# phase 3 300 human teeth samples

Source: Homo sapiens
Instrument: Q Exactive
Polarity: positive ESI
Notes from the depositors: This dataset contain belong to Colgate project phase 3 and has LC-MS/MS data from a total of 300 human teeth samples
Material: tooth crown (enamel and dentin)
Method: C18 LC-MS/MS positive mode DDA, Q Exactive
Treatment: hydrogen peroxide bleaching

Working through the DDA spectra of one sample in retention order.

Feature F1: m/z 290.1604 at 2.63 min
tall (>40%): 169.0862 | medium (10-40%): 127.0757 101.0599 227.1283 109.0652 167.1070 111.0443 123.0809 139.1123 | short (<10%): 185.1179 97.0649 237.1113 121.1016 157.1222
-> Ion formula C13H24NO6+; adduct and structure open.

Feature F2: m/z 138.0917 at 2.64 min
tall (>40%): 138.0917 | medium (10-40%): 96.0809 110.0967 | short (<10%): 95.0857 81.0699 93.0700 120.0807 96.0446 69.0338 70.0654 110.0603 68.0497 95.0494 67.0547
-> Assigned ions: 110.0967 C7H12N+, 96.0809 C6H10N+, 95.0857 C7H11+, 81.0699 C6H9+. Ion formula C8H12NO+; adduct and structure open.

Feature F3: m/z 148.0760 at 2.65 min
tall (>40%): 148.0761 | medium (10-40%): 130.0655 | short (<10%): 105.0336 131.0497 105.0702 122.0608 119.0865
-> Main product ions: 130.0655 C9H8N+, 105.0336 C7H5O+. Ion formula C9H10NO+; adduct and structure open.

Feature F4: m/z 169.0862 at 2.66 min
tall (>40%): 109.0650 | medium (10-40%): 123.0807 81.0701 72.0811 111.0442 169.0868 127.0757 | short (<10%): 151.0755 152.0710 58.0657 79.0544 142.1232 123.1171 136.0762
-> Peaks explained: 123.0807 C8H11O+, 111.0442 C6H7O2+, 109.0650 C7H9O+, 81.0701 C6H9+. Ion formula C9H13O3+; adduct and structure open.

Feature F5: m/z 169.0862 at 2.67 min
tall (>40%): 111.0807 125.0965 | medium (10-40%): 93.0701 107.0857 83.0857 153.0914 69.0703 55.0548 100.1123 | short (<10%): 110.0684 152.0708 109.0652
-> Peaks explained: 125.0965 C8H13O+, 111.0807 C7H11O+. Ion formula C9H13O3+; adduct and structure open.
